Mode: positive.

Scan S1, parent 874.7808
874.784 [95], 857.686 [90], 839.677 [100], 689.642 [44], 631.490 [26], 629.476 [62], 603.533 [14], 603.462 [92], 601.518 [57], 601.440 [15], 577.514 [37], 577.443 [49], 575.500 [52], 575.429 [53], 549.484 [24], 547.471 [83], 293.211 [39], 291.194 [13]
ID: [M+NH4]+ of TG 52:3, C55H100O6 (rule-based lipid annotation). Only the total of carbons and double bonds is known. RT 484 s.
Peak assignments: 874.784 = C55H104NO6+ precursor | 689.642 = C45H85O4+ (C10H19NO2 lost) | 603.533 = C39H71O4+ | 601.518 = C39H69O4+ | 577.443 = C35H61O6+ | 575.500 = C37H67O4+ | 547.471 = C35H63O4+ | 293.211 = C18H29O3+ | 291.194 = C18H27O3+

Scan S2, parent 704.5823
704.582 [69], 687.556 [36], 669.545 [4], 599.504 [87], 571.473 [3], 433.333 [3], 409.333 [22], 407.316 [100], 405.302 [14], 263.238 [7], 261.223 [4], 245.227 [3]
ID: Lipid: TG 40:4 (C43H74O6, [M+NH4]+). RT 488 s.
Peak assignments: 704.582 = C43H78NO6+ precursor | 687.556 = C43H75O6+ (NH3 lost) | 669.545 = C43H73O5+ (H2O + NH3 lost) | 599.504 = C39H67O4+ (C4H11NO2 lost) | 409.333 = C25H45O4+ | 407.316 = C25H43O4+ | 405.302 = C25H41O4+ | 263.238 = C18H31O+ | 261.223 = C18H29O+

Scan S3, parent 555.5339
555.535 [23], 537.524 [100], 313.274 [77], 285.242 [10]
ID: Composition C35H71O4+; not identified further. Class: Glycerolipids. RT 495 s.
Peak assignments: 555.535 = C35H71O4+ precursor | 537.524 = C35H69O3+ (H2O lost) | 313.274 = C19H37O3+ | 285.242 = C17H33O3+

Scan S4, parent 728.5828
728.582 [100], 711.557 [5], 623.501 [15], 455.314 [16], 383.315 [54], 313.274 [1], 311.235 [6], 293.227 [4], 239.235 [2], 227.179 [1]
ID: C45H78NO6+; most likely C45H74O6 as [M+NH4]+. No structure assigned. Class: Glycerolipids. RT 496 s.
Peak assignments: 728.582 = C45H78NO6+ precursor | 711.557 = C45H75O6+ (NH3 lost) | 623.501 = C41H67O4+ (C4H11NO2 lost) | 455.314 = C29H43O4+ | 383.315 = C23H43O4+ | 311.235 = C22H31O+ | 293.227 = C22H29+

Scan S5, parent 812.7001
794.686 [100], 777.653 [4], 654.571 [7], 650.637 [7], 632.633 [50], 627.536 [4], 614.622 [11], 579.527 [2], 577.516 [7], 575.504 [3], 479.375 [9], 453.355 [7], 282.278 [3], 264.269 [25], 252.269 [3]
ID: C48H94NO8+; most likely C48H93NO8 as [M+H]+. No structure assigned. Class: Sphingolipids. RT 496 s.
Peak assignments: 794.686 = C48H92NO7+ (H2O lost) | 654.571 = C39H76NO6+ (C9H18O2 lost) | 632.633 = C42H82NO2+ (C6H12O6 lost) | 614.622 = C42H80NO+ (C6H14O7 lost) | 577.516 = C37H69O4+ | 453.355 = C27H49O5+ | 264.269 = C18H34N+

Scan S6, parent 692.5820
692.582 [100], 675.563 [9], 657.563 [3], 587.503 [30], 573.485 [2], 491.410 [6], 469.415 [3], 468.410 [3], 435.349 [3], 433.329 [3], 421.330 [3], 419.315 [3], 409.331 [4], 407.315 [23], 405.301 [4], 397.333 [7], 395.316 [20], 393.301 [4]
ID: [M+NH4]+ of TG 39:3, C42H74O6 (rule-based lipid annotation). RT 498 s.
Peak assignments: 692.582 = C42H78NO6+ precursor | 587.503 = C38H67O4+ (C4H11NO2 lost) | 573.485 = C37H65O4+ (C5H13NO2 lost) | 491.410 = C31H55O4+ | 435.349 = C27H47O4+ | 433.329 = C27H45O4+ | 421.330 = C26H45O4+ | 419.315 = C26H43O4+ | 409.331 = C25H45O4+ | 407.315 = C25H43O4+ | 405.301 = C25H41O4+ | 397.333 = C24H45O4+ | 395.316 = C24H43O4+ | 393.301 = C24H41O4+

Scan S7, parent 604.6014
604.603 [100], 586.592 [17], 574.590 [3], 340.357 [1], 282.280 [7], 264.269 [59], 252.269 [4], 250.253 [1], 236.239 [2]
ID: Composition C40H78NO2+; not identified further. Class: Sphingolipids. RT 500 s.
Peak assignments: 604.603 = C40H78NO2+ precursor | 586.592 = C40H76NO+ (H2O lost) | 574.590 = C39H76NO+ (CH2O lost) | 282.280 = C18H36NO+ | 264.269 = C18H34N+ | 252.269 = C17H34N+

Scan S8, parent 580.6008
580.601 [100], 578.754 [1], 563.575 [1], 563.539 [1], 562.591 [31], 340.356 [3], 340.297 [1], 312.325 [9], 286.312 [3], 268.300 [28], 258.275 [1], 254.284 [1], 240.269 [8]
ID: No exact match. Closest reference: Cer 38:0;O2 ([M+H]+ 596.5976), shifted by -15.9949 (-O). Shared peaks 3, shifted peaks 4. Ion C38H78NO2+, neutral C38H77NO2. Treat the relationship as a lead only. RT 503 s.
Peak assignments: 580.601 = C38H78NO2+ precursor | 562.591 = C38H76NO+ (H2O lost) | 340.356 = C22H46NO+ | 312.325 = C20H42NO+ | 286.312 = C18H40NO+ | 268.300 = C18H38N+ | 254.284 = C17H36N+ | 240.269 = C16H34N+

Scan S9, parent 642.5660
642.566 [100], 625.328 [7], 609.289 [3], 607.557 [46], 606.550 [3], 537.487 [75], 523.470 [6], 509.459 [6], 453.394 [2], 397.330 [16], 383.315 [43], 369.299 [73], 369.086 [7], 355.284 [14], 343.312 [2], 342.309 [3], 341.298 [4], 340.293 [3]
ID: Composition C38H76NO6+; not identified further. Class: Glycerolipids. RT 505 s.
Peak assignments: 642.566 = C38H76NO6+ precursor | 537.487 = C34H65O4+ (C4H11NO2 lost) | 523.470 = C33H63O4+ (C5H13NO2 lost) | 509.459 = C32H61O4+ (C6H15NO2 lost) | 397.330 = C24H45O4+ | 383.315 = C23H43O4+ | 369.299 = C22H41O4+ | 355.284 = C21H39O4+

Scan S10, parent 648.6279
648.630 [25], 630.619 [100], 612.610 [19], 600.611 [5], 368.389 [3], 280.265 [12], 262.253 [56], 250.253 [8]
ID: C42H82NO3+; most likely C42H81NO3 as [M+H]+. No structure assigned. Class: Sphingolipids. RT 508 s.
Peak assignments: 648.630 = C42H82NO3+ precursor | 630.619 = C42H80NO2+ (H2O lost) | 612.610 = C42H78NO+ (2 H2O lost) | 600.611 = C41H78NO+ (CH4O2 lost) | 280.265 = C18H34NO+ | 262.253 = C18H32N+ | 250.253 = C17H32N+

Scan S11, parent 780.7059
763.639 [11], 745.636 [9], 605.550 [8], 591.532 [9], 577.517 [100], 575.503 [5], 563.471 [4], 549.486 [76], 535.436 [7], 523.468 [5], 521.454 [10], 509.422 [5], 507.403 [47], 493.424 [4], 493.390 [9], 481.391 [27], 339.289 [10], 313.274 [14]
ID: C48H94NO6+; most likely C48H90O6 as [M+NH4]+. No structure assigned. Class: Glycerolipids. RT 509 s.
Peak assignments: 605.550 = C39H73O4+ (C9H21NO2 lost) | 591.532 = C38H71O4+ (C10H23NO2 lost) | 577.517 = C37H69O4+ | 549.486 = C35H65O4+ | 521.454 = C33H61O4+ | 509.422 = C31H57O5+ | 481.391 = C29H53O5+ | 339.289 = C21H39O3+ | 313.274 = C19H37O3+

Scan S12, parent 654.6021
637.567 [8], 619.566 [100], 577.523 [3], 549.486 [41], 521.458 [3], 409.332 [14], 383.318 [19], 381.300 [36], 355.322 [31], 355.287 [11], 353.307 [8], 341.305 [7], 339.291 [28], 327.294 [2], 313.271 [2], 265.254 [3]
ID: Lipid: DG 18:1_19:0 (C40H76O5, [M+NH4]+). RT 513 s.
Peak assignments: 619.566 = C40H75O4+ (H2O + NH3 lost) | 383.318 = C23H43O4+ | 355.322 = C22H43O3+ | 341.305 = C21H41O3+ | 339.291 = C21H39O3+

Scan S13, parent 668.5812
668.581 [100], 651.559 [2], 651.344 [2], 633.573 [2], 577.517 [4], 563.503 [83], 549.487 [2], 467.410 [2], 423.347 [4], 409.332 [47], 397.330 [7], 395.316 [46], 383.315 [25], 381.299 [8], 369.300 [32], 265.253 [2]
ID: Tentative composition C40H78NO6+. RT 513 s.
Peak assignments: 668.581 = C40H78NO6+ precursor | 577.517 = C37H69O4+ (C3H9NO2 lost) | 563.503 = C36H67O4+ (C4H11NO2 lost) | 423.347 = C26H47O4+ | 409.332 = C25H45O4+ | 397.330 = C24H45O4+ | 395.316 = C24H43O4+ | 383.315 = C23H43O4+ | 381.299 = C23H41O4+ | 369.300 = C22H41O4+

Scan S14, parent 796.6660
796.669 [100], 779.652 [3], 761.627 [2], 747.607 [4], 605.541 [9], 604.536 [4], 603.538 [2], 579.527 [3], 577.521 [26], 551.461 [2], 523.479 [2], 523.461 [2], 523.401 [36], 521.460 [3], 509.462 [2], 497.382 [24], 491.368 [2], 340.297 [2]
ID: Composition C47H90NO8+; not identified further. Class: Glycerolipids. RT 514 s.
Peak assignments: 796.669 = C47H90NO8+ precursor | 761.627 = C47H85O7+ (H2O + NH3 lost) | 605.541 = C38H71NO4+• | 603.538 = C39H71O4+ (C8H19NO4 lost) | 577.521 = C37H69O4+ | 523.401 = C31H55O6+ | 521.460 = C33H61O4+ | 497.382 = C29H53O6+

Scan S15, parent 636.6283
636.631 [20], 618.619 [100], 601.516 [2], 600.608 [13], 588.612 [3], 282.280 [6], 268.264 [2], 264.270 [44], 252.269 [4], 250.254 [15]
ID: [M+H]+ of Cer 41:1;O2, C41H81NO3 (rule-based lipid annotation). RT 515 s.
Peak assignments: 636.631 = C41H82NO3+ precursor | 618.619 = C41H80NO2+ (H2O lost) | 600.608 = C41H78NO+ (2 H2O lost) | 282.280 = C18H36NO+ | 264.270 = C18H34N+ | 250.254 = C17H32N+

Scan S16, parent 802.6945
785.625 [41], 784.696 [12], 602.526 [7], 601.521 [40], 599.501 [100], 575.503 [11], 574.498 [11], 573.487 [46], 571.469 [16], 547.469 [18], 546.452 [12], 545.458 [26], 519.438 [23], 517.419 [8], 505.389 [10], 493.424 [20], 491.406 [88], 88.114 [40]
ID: Composition C50H92NO6+; not identified further. Class: Glycerolipids. RT 516 s.
Peak assignments: 601.521 = C39H69O4+ | 599.501 = C39H67O4+ | 575.503 = C37H67O4+ | 574.498 = C37H66O4+• | 573.487 = C37H65O4+ | 571.469 = C37H63O4+ | 547.469 = C35H63O4+ | 546.452 = C34H60NO4+ | 545.458 = C35H61O4+ | 519.438 = C33H59O4+ | 505.389 = C31H53O5+ | 493.424 = C31H57O4+

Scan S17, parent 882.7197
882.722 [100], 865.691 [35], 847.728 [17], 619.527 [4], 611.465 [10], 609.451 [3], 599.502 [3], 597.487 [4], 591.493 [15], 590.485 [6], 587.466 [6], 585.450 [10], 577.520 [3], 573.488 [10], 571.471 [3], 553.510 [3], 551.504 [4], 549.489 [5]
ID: Composition C53H97NNaO7+; not identified further. This ion alone may not settle the call. RT 517 s.
Peak assignments: 882.722 = C53H97NNaO7+ precursor | 865.691 = C53H94NaO7+ (NH3 lost) | 611.465 = C37H64NaO5+ | 609.451 = C37H62NaO5+ | 591.493 = C35H68NaO5+

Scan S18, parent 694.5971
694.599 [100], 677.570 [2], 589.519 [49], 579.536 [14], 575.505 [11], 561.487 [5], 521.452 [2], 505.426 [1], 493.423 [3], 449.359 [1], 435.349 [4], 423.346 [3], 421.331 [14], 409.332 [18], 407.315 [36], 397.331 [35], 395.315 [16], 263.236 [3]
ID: Lipid: TG 39:2 (C42H76O6, [M+NH4]+). RT 518 s.
Peak assignments: 694.599 = C42H80NO6+ precursor | 677.570 = C42H77O6+ (NH3 lost) | 589.519 = C38H69O4+ (C4H11NO2 lost) | 579.536 = C37H71O4+ (C5H9NO2 lost) | 575.505 = C37H67O4+ (C5H13NO2 lost) | 561.487 = C36H65O4+ (C6H15NO2 lost) | 493.423 = C31H57O4+ | 435.349 = C27H47O4+ | 423.346 = C26H47O4+ | 421.331 = C26H45O4+ | 409.332 = C25H45O4+ | 407.315 = C25H43O4+ | 397.331 = C24H45O4+ | 395.315 = C24H43O4+ | 263.236 = C18H31O+

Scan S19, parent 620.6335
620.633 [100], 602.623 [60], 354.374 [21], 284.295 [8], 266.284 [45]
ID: Composition C41H82NO2+; not identified further. Class: Sphingolipids. RT 520 s.
Peak assignments: 620.633 = C41H82NO2+ precursor | 602.623 = C41H80NO+ (H2O lost) | 354.374 = C23H48NO+ | 284.295 = C18H38NO+ | 266.284 = C18H36N+

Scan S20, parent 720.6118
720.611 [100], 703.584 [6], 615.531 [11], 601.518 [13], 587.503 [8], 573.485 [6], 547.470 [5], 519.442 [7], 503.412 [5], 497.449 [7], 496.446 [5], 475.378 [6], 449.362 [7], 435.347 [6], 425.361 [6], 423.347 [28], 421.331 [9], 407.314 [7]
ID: Level 3: TG 41:3 | C44H78O6 | [M+NH4]+. RT 521 s.
Peak assignments: 720.611 = C44H82NO6+ precursor | 703.584 = C44H79O6+ (NH3 lost) | 615.531 = C40H71O4+ (C4H11NO2 lost) | 601.518 = C39H69O4+ (C5H13NO2 lost) | 587.503 = C38H67O4+ (C6H15NO2 lost) | 573.485 = C37H65O4+ (C7H17NO2 lost) | 547.470 = C35H63O4+ (C9H19NO2 lost) | 519.442 = C33H59O4+ | 503.412 = C32H55O4+ | 475.378 = C30H51O4+ | 449.362 = C28H49O4+ | 435.347 = C27H47O4+ | 425.361 = C26H49O4+ | 423.347 = C26H47O4+ | 421.331 = C26H45O4+ | 407.314 = C25H43O4+

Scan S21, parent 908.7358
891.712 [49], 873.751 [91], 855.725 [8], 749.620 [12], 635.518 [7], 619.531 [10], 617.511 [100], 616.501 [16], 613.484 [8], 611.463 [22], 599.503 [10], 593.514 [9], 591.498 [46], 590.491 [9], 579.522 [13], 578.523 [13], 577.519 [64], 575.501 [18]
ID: Composition C55H99NNaO7+; not identified further. This ion alone may not settle the call. RT 522 s.
Peak assignments: 749.620 = C45H83NO7+• | 590.491 = C38H65NNaO2+

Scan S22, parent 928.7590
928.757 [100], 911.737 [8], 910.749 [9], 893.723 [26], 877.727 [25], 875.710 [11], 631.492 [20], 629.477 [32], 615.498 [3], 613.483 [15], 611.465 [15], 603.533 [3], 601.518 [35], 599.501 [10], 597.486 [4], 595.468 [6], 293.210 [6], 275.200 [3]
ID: Composition C57H102NO8+; not identified further. Class: Glycerolipids. RT 522 s.
Peak assignments: 928.757 = C57H102NO8+ precursor | 911.737 = C57H99O8+ (NH3 lost) | 910.749 = C57H100NO7+ (H2O lost) | 893.723 = C57H97O7+ (H2O + NH3 lost) | 875.710 = C57H95O6+ (2 H2O + NH3 lost) | 631.492 = C39H67O6+ | 629.477 = C39H65O6+ | 615.498 = C39H67O5+ | 613.483 = C39H65O5+ | 611.465 = C39H63O5+ | 603.533 = C39H71O4+ | 601.518 = C39H69O4+ | 599.501 = C39H67O4+ | 597.486 = C39H65O4+ | 293.210 = C18H29O3+ | 275.200 = C18H27O2+

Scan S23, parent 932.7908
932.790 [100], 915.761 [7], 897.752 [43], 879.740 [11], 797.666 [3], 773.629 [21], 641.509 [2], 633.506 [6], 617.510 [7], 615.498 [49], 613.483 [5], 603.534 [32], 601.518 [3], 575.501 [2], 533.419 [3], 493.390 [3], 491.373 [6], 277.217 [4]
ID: Tentative composition C57H106NO8+. RT 525 s.
Peak assignments: 932.790 = C57H106NO8+ precursor | 915.761 = C57H103O8+ (NH3 lost) | 897.752 = C57H101O7+ (H2O + NH3 lost) | 879.740 = C57H99O6+ (2 H2O + NH3 lost) | 773.629 = C48H85O7+ (C9H21NO lost) | 633.506 = C39H69O6+ | 617.510 = C39H69O5+ | 615.498 = C39H67O5+ | 603.534 = C39H71O4+ | 601.518 = C39H69O4+ | 575.501 = C37H67O4+ | 533.419 = C33H57O5+ | 493.390 = C30H53O5+ | 491.373 = C30H51O5+ | 277.217 = C18H29O2+

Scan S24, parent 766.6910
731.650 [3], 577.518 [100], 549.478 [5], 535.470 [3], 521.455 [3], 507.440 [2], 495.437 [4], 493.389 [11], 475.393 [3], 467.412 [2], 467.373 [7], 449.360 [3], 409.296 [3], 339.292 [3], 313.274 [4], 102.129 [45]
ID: C47H92NO6+; most likely C47H88O6 as [M+NH4]+. No structure assigned. Class: Glycerolipids. RT 527 s.
Peak assignments: 577.518 = C37H69O4+ (C10H23NO2 lost) | 467.373 = C28H51O5+ | 313.274 = C19H37O3+

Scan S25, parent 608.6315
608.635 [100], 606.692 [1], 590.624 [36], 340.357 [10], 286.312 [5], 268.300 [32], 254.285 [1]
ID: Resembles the [M+H]+ spectrum of Cer 40:0;O2 (m/z 624.6289); the precursor differs by -O. (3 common, 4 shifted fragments) Ion C40H82NO2+, neutral C40H81NO2. Likely change: one oxygen fewer (a deoxy form). The link is tentative. RT 528 s.
Peak assignments: 608.635 = C40H82NO2+ precursor | 590.624 = C40H80NO+ (H2O lost) | 340.357 = C22H46NO+ | 286.312 = C18H40NO+ | 268.300 = C18H38N+ | 254.285 = C17H36N+

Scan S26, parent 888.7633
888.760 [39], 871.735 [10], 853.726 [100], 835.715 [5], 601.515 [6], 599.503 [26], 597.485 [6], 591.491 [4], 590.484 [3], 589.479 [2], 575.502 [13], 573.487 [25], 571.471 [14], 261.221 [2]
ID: C55H102NO7+; most likely C55H98O7 as [M+NH4]+. No structure assigned. Class: Glycerolipids. RT 530 s.
Peak assignments: 888.760 = C55H102NO7+ precursor | 871.735 = C55H99O7+ (NH3 lost) | 853.726 = C55H97O6+ (H2O + NH3 lost) | 835.715 = C55H95O5+ (2 H2O + NH3 lost) | 599.503 = C39H67O4+ | 575.502 = C37H67O4+ | 573.487 = C37H65O4+ | 571.471 = C37H63O4+

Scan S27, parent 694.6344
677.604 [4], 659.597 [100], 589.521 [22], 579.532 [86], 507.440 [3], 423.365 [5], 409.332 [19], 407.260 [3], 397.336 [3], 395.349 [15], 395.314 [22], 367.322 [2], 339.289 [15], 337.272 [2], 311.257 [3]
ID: Tentative composition C43H84NO5+. RT 531 s.
Peak assignments: 677.604 = C43H81O5+ (NH3 lost) | 659.597 = C43H79O4+ (H2O + NH3 lost) | 579.532 = C37H71O4+ (C6H13NO lost) | 409.332 = C25H45O4+ | 395.314 = C24H43O4+ | 339.289 = C21H39O3+

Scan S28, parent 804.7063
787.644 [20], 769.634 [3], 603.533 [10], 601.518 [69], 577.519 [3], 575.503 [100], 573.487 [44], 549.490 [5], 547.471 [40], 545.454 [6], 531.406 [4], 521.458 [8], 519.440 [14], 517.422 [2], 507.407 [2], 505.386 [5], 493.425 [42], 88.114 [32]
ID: Composition C50H94NO6+; not identified further. Class: Glycerolipids. RT 534 s.
Peak assignments: 603.533 = C39H71O4+ | 601.518 = C39H69O4+ | 575.503 = C37H67O4+ | 573.487 = C37H65O4+ | 549.490 = C35H65O4+ | 547.471 = C35H63O4+ | 545.454 = C35H61O4+ | 521.458 = C33H61O4+ | 519.440 = C33H59O4+ | 493.425 = C31H57O4+

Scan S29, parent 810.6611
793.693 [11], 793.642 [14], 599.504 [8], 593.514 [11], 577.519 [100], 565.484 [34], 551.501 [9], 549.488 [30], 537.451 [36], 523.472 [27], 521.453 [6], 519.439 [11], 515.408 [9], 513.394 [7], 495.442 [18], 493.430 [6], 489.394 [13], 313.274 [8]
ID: Tentative composition C51H88NO6+. RT 534 s.
Peak assignments: 599.504 = C39H67O4+ | 593.514 = C37H69O5+ | 577.519 = C37H69O4+ | 565.484 = C35H65O5+ | 551.501 = C35H67O4+ | 549.488 = C35H65O4+ | 537.451 = C33H61O5+ | 523.472 = C33H63O4+ | 519.439 = C33H59O4+ | 515.408 = C33H55O4+ | 513.394 = C33H53O4+ | 495.442 = C31H59O4+ | 489.394 = C31H53O4+ | 313.274 = C19H37O3+

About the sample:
Source: Homo sapiens
Sample metadata: time: 7 days; method: positive ion mode; material: white adipose tissue; dose: 1 uM
Dataset: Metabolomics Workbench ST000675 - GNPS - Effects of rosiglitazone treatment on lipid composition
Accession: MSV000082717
